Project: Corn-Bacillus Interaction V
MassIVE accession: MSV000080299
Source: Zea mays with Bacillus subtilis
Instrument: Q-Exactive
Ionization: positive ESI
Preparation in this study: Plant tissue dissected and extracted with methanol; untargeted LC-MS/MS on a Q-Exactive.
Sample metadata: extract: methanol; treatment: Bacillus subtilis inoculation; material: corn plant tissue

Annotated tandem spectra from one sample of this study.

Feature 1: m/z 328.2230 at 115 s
(86.0965 m/z, 103) (C5H12N+)
(100.9910 m/z, 74)
(118.0862 m/z, 129) (C5H12NO2+)
(119.0017 m/z, 50)
(132.9809 m/z, 91)
(150.9914 m/z, 332)
(169.0021 m/z, 94)
(169.1335 m/z, 161) (C9H17N2O+)
(177.0070 m/z, 49)
(183.1131 m/z, 90) (C9H15N2O2+)
(183.1492 m/z, 76) (C10H19N2O+)
(197.1284 m/z, 136) (C10H17N2O2+)
(207.1247 m/z, 63)
(211.1439 m/z, 55) (C11H19N2O2+)
(215.1392 m/z, 340) (C10H19N2O3+)
(216.1429 m/z, 44)
(220.9967 m/z, 63)
(229.1546 m/z, 999) (C11H21N2O3+ (loss of C5H9NO))
(230.1581 m/z, 135)
(264.9863 m/z, 267)
(282.9968 m/z, 161)
(328.2224 m/z, 190) (C16H30N3O4+ precursor)
Interpretation: Likely formula C16H29N3O4 ([M+H]+, ion C16H30N3O4+). Estimated probability 0.97.
Structure candidates for C16H29N3O4 [M+H]+, most likely first: Diprotin B, CC(C)CC(NC(=O)C1CCCN1C(=O)C(N)C(C)C)C(=O)O (0.13); CCC(C)C(NC(=O)C1CCCN1C(=O)C(N)C(C)C)C(=O)O (0.09); none of these (0.78)

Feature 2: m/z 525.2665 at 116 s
(86.0965 m/z, 102) (C5H12N+)
(130.0499 m/z, 74) (C5H8NO3+)
(140.0681 m/z, 76)
(147.0764 m/z, 315) (C5H11N2O3+)
(227.1024 m/z, 80) (C10H15N2O4+)
(244.1291 m/z, 999) (C10H18N3O4+)
(245.1324 m/z, 118)
Interpretation: Composition C23H37N6O8+; not identified further. Estimated probability 0.93.

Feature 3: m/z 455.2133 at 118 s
(84.0445 m/z, 447) (C4H6NO+)
(102.0550 m/z, 791) (C4H8NO2+)
(118.0862 m/z, 240) (C5H12NO2+)
(155.1182 m/z, 42) (C8H15N2O+)
(181.0972 m/z, 593) (C9H13N2O2+)
(182.1007 m/z, 66)
(183.1129 m/z, 885) (C9H15N2O2+)
(184.1164 m/z, 93)
(191.0813 m/z, 69) (C10H11N2O2+)
(209.0921 m/z, 450) (C10H13N2O3+)
(210.0959 m/z, 56)
(211.1080 m/z, 70) (C10H15N2O3+)
(229.1184 m/z, 999) (C10H17N2O4+)
(230.1217 m/z, 139)
(247.1291 m/z, 106) (C10H19N2O5+)
(338.1343 m/z, 282) (C15H20N3O6+)
(339.1378 m/z, 48)
Interpretation: Composition C20H31N4O8+; not identified further. Estimated probability 0.93.

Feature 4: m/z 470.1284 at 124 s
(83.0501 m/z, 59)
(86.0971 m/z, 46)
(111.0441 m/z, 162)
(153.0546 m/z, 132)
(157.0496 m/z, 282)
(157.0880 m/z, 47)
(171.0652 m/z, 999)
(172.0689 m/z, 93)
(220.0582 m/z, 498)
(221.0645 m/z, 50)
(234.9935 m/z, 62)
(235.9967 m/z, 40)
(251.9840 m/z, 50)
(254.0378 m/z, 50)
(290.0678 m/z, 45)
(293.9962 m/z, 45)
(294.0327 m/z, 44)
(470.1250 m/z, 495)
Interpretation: Unknown.

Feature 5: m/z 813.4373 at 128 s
(86.0966 m/z, 167) (C5H12N+)
(159.0784 m/z, 94)
(183.1491 m/z, 999) (C10H19N2O+)
(184.1532 m/z, 74)
(187.0733 m/z, 101) (C8H7N6+)
(199.1080 m/z, 168) (C9H15N2O3+)
(211.1441 m/z, 671) (C11H19N2O2+)
(212.1495 m/z, 86)
(215.1421 m/z, 171) (C15H19O+)
(217.1184 m/z, 865)
(218.1252 m/z, 97) (C7H16N5O3+)
(244.1328 m/z, 294) (C15H18NO2+)
(268.1694 m/z, 92) (C18H22NO+)
(294.1806 m/z, 280) (C15H24N3O3+)
(312.1912 m/z, 655) (C15H26N3O4+)
(313.2002 m/z, 130) (C17H29O5+)
(318.1657 m/z, 391)
(510.3029 m/z, 51)
(528.3016 m/z, 567)
(529.3056 m/z, 197)
(597.3243 m/z, 325)
(598.3401 m/z, 113)
Interpretation: Likely formula C36H60N8O13 ([M+H]+, ion C36H61N8O13+). Estimated probability 0.93.

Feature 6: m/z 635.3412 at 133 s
(86.0965 m/z, 188) (C5H12N+)
(126.0551 m/z, 67) (C6H8NO2+)
(183.1494 m/z, 55) (C10H19N2O+)
(195.1131 m/z, 59) (C10H15N2O2+)
(199.1080 m/z, 57) (C9H15N2O3+)
(211.1442 m/z, 71) (C11H19N2O2+)
(217.1184 m/z, 576)
(218.1218 m/z, 57)
(296.1598 m/z, 133) (C14H22N3O4+)
(314.1704 m/z, 999) (C14H24N3O5+)
(315.1737 m/z, 178)
(391.2347 m/z, 45)
(419.2294 m/z, 43)
(427.2552 m/z, 75) (C20H35N4O6+)
Interpretation: Likely formula C30H46N6O9 ([M+H]+, ion C30H47N6O9+). Estimated probability 0.94.
Structure candidates for C30H46N6O9 [M+H]+, most likely first: CC(C)CC(NC(=O)C1CCCN1C(=O)C1CCC(=O)N1)C(=O)N1CCCC1C(=O)N1CCCC1C(=O)NC(C(=O)O)C(C)O (in silico) (0.13); CCC(C)C(NC(=O)C1CCCN1C(=O)C1CCC(=O)N1)C(=O)N1CCCC1C(=O)N1CCCC1C(=O)NC(C(=O)O)C(C)O (in silico) (0.03); none of these (0.84)

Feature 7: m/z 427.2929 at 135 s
(86.0965 m/z, 116) (C5H12N+)
(185.1649 m/z, 96) (C10H21N2O+)
(215.1392 m/z, 999) (C10H19N2O3+)
(216.1426 m/z, 132)
Interpretation: Likely formula C21H38N4O5 ([M+H]+, ion C21H39N4O5+). Likely class: Polypeptides. Estimated probability 0.98.
Structure candidates for C21H38N4O5 [M+H]+, most likely first: CC(C)CC(NC(=O)C(N)C(C)C)C(=O)N1CCCC1C(=O)NC(C(=O)O)C(C)C (0.30); CCC(C)C(NC(=O)C(N)C(C)C)C(=O)N1CCCC1C(=O)NC(C(=O)O)C(C)C (in silico) (0.06); CC(C)CC(N)C(=O)NC(C(=O)N1CCCC1C(=O)NC(C(=O)O)C(C)C)C(C)C (in silico) (0.03); CCC(C)C(N)C(=O)NC(C(=O)N1CCCC1C(=O)NC(C(=O)O)C(C)C)C(C)C (in silico) (0.03); none of these (0.58)

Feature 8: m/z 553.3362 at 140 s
(86.0965 m/z, 170) (C5H12N+)
(87.0554 m/z, 242) (C3H7N2O+)
(133.0300 m/z, 67)
(140.0697 m/z, 60)
(154.0499 m/z, 140) (C7H8NO3+)
(155.0553 m/z, 70)
(167.0834 m/z, 92)
(177.0351 m/z, 86)
(183.1492 m/z, 168) (C10H19N2O+)
(184.1107 m/z, 80)
(195.0795 m/z, 123) (C14H11O+)
(211.1444 m/z, 226) (C11H19N2O2+)
(212.1032 m/z, 397) (C9H14N3O3+)
(229.1549 m/z, 999) (C11H21N2O3+)
(230.1590 m/z, 145)
(231.0979 m/z, 212)
(267.1380 m/z, 80) (C18H19O2+)
(309.1497 m/z, 164)
(325.1867 m/z, 269) (C15H25N4O4+)
(326.1772 m/z, 86)
(343.1990 m/z, 128)
(440.2497 m/z, 172) (C20H34N5O6+)
Interpretation: Likely formula C26H44N6O7 ([M+H]+, ion C26H45N6O7+). Estimated probability 0.96.

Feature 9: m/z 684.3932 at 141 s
(86.0965 m/z, 398) (C5H12N+)
(133.0608 m/z, 86) (C4H9N2O3+)
(185.1649 m/z, 62) (C10H21N2O+)
(213.0870 m/z, 117) (C9H13N2O4+)
(215.1392 m/z, 316) (C10H19N2O3+)
(230.1136 m/z, 999)
(231.1169 m/z, 120)
(243.1338 m/z, 739) (C11H19N2O4+)
(244.1370 m/z, 116)
(296.0891 m/z, 60)
(297.0927 m/z, 48)
(356.2181 m/z, 283)
(357.2215 m/z, 55)
(427.2922 m/z, 57)
(455.2864 m/z, 60)
Interpretation: Likely formula C31H53N7O10 ([M+H]+, ion C31H54N7O10+). Likely class: Carboxylic acids and derivatives. Estimated probability 0.95.

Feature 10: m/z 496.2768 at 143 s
(183.0766 m/z, 100) (C8H11N2O3+)
(183.1493 m/z, 637) (C10H19N2O+)
(184.1529 m/z, 73)
(211.1442 m/z, 69) (C11H19N2O2+)
(238.1186 m/z, 56) (C11H16N3O3+)
(266.1133 m/z, 566) (C12H16N3O4+)
(267.1171 m/z, 88)
(283.1561 m/z, 46)
(328.2228 m/z, 44) (C16H30N3O4+)
(351.2029 m/z, 999) (C17H27N4O4+)
(352.2061 m/z, 233)
(379.1982 m/z, 183) (C18H27N4O5+)
Interpretation: Likely formula C23H37N5O7 ([M+H]+, ion C23H38N5O7+). Likely class: Polypeptides. Estimated probability 0.99.
Structure candidates for C23H37N5O7 [M+H]+, most likely first: CCC(C)C(NC(=O)C1CCCN1C(=O)CNC(=O)C1CCC(=O)N1)C(=O)NC(C(=O)O)C(C)C (in silico) (0.15); CC(C)CC(NC(=O)C1CCCN1C(=O)CNC(=O)C1CCC(=O)N1)C(=O)NC(C(=O)O)C(C)C (in silico) (0.04); none of these (0.81)

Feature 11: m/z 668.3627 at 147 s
(86.0966 m/z, 43) (C5H12N+)
(167.0817 m/z, 114) (C8H11N2O2+)
(183.1519 m/z, 42)
(184.1081 m/z, 103) (C8H14N3O2+)
(195.0763 m/z, 77) (C9H11N2O3+)
(201.1266 m/z, 62) (C14H17O+)
(212.1030 m/z, 542) (C9H14N3O3+)
(213.1061 m/z, 57)
(229.1230 m/z, 48) (C15H17O2+)
(229.1547 m/z, 999) (C11H21N2O3+)
(230.1578 m/z, 130)
(309.1508 m/z, 42) (C9H21N6O6+)
(440.2511 m/z, 362)
(441.2548 m/z, 111)
Interpretation: Likely formula C30H49N7O10 ([M+H]+, ion C30H50N7O10+). Likely class: Peptidomimetics. Estimated probability 1.00.

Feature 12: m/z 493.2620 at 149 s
(166.0500 m/z, 8)
(226.0710 m/z, 14)
(331.2087 m/z, 100) (C15H32NaO6+)
(332.2120 m/z, 21)
(493.2618 m/z, 999) (C21H42NaO11+ precursor)
Interpretation: Likely formula C21H42O11 ([M+Na]+, ion C21H42NaO11+). Estimated probability 0.93.

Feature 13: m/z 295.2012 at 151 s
(103.0754 m/z, 9) (C5H11O2+)
(148.0757 m/z, 12) (C9H10NO+)
(152.0946 m/z, 7)
(162.0916 m/z, 8) (C10H12NO+)
(176.1067 m/z, 7) (C11H14NO+)
(208.1331 m/z, 7) (C12H18NO2+ (loss of C4H9NO))
(232.1695 m/z, 24) (C15H22NO+ (loss of CH5NO2))
(232.9283 m/z, 33)
(242.1532 m/z, 7) (C16H20NO+ (loss of 2 H2O + NH3))
(249.1958 m/z, 7) (C15H25N2O+ (loss of CH2O2))
(250.9384 m/z, 19)
(259.1802 m/z, 17) (C16H23N2O+ (loss of 2 H2O))
(260.1634 m/z, 34) (C16H22NO2+ (loss of H2O + NH3))
(261.1681 m/z, 7)
(277.1906 m/z, 150) (C16H25N2O2+ (loss of H2O))
(278.1961 m/z, 32)
(295.2010 m/z, 999) (C16H27N2O3+ precursor)
Interpretation: Ion C16H27N2O3+; neutral C16H26N2O3, RDBE 5; structure open.

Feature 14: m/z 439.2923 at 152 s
(86.0965 m/z, 626) (C5H12N+)
(87.0995 m/z, 40)
(98.0601 m/z, 60) (C5H8NO+)
(116.0707 m/z, 308) (C5H10NO2+)
(126.0549 m/z, 65) (C6H8NO2+)
(127.0391 m/z, 41) (C6H7O3+)
(147.0442 m/z, 92) (C9H7O2+)
(183.1493 m/z, 817) (C10H19N2O+)
(184.1525 m/z, 101)
(204.1022 m/z, 84) (C12H14NO2+)
(211.1442 m/z, 999) (C11H19N2O2+)
(212.1475 m/z, 142)
(229.1547 m/z, 254) (C11H21N2O3+)
(287.0367 m/z, 63)
(292.2025 m/z, 51) (C16H26N3O2+)
(324.2279 m/z, 346) (C17H30N3O3+)
(325.2311 m/z, 85)
(326.2068 m/z, 111) (C16H28N3O4+)
(439.2913 m/z, 239) (C22H39N4O5+ precursor)
Interpretation: Likely formula C22H38N4O5 ([M+H]+, ion C22H39N4O5+). Likely class: Polypeptides. Estimated probability 0.98.
Structure candidates for C22H38N4O5 [M+H]+, most likely first: CC(C)CC(N)C(=O)N1CCCC1C(=O)NC(CC(C)C)C(=O)N1CCCC1C(=O)O (in silico) (0.07); CCC(C)C(N)C(=O)N1CCCC1C(=O)NC(CC(C)C)C(=O)N1CCCC1C(=O)O (in silico) (0.04); CCC(C)C(NC(=O)C1CCCN1C(=O)C(N)CC(C)C)C(=O)N1CCCC1C(=O)O (in silico) (0.03); none of these (0.86)

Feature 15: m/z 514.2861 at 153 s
(81.0337 m/z, 343) (C5H5O+)
(83.0857 m/z, 171) (C6H11+)
(95.0492 m/z, 119) (C6H7O+)
(111.0805 m/z, 90) (C7H11O+)
(147.1186 m/z, 46)
(157.1034 m/z, 76)
(175.1120 m/z, 167) (C12H15O+)
(193.1223 m/z, 999) (C12H17O2+)
(194.1257 m/z, 160)
(211.1334 m/z, 104) (C12H19O3+)
(267.1588 m/z, 684) (C15H23O4+)
(268.1624 m/z, 161)
(285.1691 m/z, 602)
(286.1725 m/z, 139)
(309.1685 m/z, 131)
(363.1868 m/z, 42)
Interpretation: Likely formula C22H40O12 ([M+NH4]+, ion C22H44NO12+). Estimated probability 0.93.

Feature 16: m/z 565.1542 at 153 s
(85.0285 m/z, 294) (C4H5O2+)
(177.0331 m/z, 544)
(295.0607 m/z, 193) (C17H11O5+)
(299.0546 m/z, 539) (C16H11O6+)
(325.0706 m/z, 310) (C18H13O6+)
(329.0652 m/z, 399) (C17H13O7+)
(337.0710 m/z, 281) (C19H13O6+)
(349.0703 m/z, 192)
(353.0655 m/z, 886) (C19H13O7+)
(354.0697 m/z, 228)
(365.0646 m/z, 376)
(379.0806 m/z, 236)
(383.0759 m/z, 999) (C20H15O8+)
(384.0796 m/z, 258)
(391.0818 m/z, 178)
(401.0877 m/z, 263) (C20H17O9+)
(409.0907 m/z, 186)
(419.0981 m/z, 684) (C20H19O10+)
(420.0984 m/z, 179)
(493.1122 m/z, 214) (C26H21O10+ (loss of H8O4))
(511.1223 m/z, 345) (C26H23O11+ (loss of 3 H2O))
(529.1332 m/z, 298) (C26H25O12+ (loss of 2 H2O))
Interpretation: Likely formula C26H28O14 ([M+H]+, ion C26H29O14+). Likely class: Flavonoids. Estimated probability 0.95.

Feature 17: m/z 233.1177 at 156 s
(84.9605 m/z, 86)
(88.0224 m/z, 57)
(93.0708 m/z, 80) (C7H9+)
(95.0502 m/z, 75)
(98.9765 m/z, 77)
(105.0711 m/z, 95)
(107.0492 m/z, 145) (C7H7O+)
(112.0768 m/z, 60)
(119.0868 m/z, 70)
(121.0648 m/z, 371) (C8H9O+)
(145.1012 m/z, 412) (C11H13+ (loss of C3H4O3))
(147.1188 m/z, 79)
(159.1188 m/z, 69)
(163.1118 m/z, 928) (C11H15O+ (loss of C3H2O2))
(164.1173 m/z, 116)
(173.0961 m/z, 999) (C12H13O+ (loss of C2H4O2))
(174.0996 m/z, 167)
(187.1116 m/z, 180) (C13H15O+ (loss of CH2O2))
(202.0890 m/z, 71)
(210.9538 m/z, 125)
(215.1067 m/z, 121) (C14H15O2+ (loss of H2O))
(233.1207 m/z, 116)
Interpretation: Composition C14H17O3+; not identified further. Estimated probability 1.00.

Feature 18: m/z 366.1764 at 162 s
(81.0336 m/z, 110) (C5H5O+)
(85.0285 m/z, 999) (C4H5O2+)
(86.0327 m/z, 51)
(87.0078 m/z, 269) (C3H3O3+)
(97.0285 m/z, 338) (C5H5O2+)
(99.0441 m/z, 168) (C5H7O2+)
(105.0183 m/z, 837) (C3H5O4+)
(109.0284 m/z, 275) (C6H5O2+)
(127.0391 m/z, 834) (C6H7O3+)
(128.0438 m/z, 63)
(136.0620 m/z, 146)
(145.0496 m/z, 383) (C6H9O4+)
(159.0289 m/z, 181) (C6H7O5+)
(231.0499 m/z, 221)
(249.0636 m/z, 55)
(295.1212 m/z, 70)
Interpretation: Likely formula C15H24O9 ([M+NH4]+, ion C15H28NO9+). Estimated probability 0.98.
Structure candidates for C15H24O9 [M+NH4]+, most likely first: CCC=CCCOC1OC(COC(=O)CC(=O)O)C(O)C(O)C1O (0.43); none of these (0.57)

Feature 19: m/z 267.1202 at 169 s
(103.0764 m/z, 9)
(105.0346 m/z, 9)
(136.0632 m/z, 11)
(193.0838 m/z, 37) (C9H14NaO3+ (loss of C3H6O2))
(209.0785 m/z, 216) (C9H14NaO4+ (loss of C3H6O))
(210.0849 m/z, 25)
(235.0979 m/z, 11)
(249.1095 m/z, 46) (C12H18NaO4+ (loss of H2O))
(250.1169 m/z, 10)
(250.1490 m/z, 17)
(267.1201 m/z, 999) (C12H20NaO5+ precursor)
Interpretation: Likely formula C12H20O5 ([M+Na]+, ion C12H20NaO5+). Estimated probability 0.91.

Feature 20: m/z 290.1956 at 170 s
(81.0706 m/z, 65) (C6H9+)
(84.9606 m/z, 119)
(91.0549 m/z, 54) (C7H7+)
(95.0861 m/z, 54) (C7H11+)
(97.0659 m/z, 55)
(107.0863 m/z, 50) (C8H11+)
(109.1023 m/z, 46)
(111.0807 m/z, 217) (C7H11O+)
(135.0814 m/z, 41) (C9H11O+)
(149.0976 m/z, 48)
(153.0930 m/z, 137)
(163.0407 m/z, 59)
(167.1085 m/z, 58)
(169.0859 m/z, 574)
(185.1171 m/z, 225) (C10H17O3+)
(195.1015 m/z, 999) (C11H15O3+ (loss of C3H13NO2))
(196.1075 m/z, 115)
(227.1278 m/z, 893) (C12H19O4+ (loss of C2H9NO))
(228.1350 m/z, 147)
(268.0157 m/z, 46)
Interpretation: Likely formula C14H24O5 ([M+NH4]+, ion C14H28NO5+). Estimated probability 0.96.
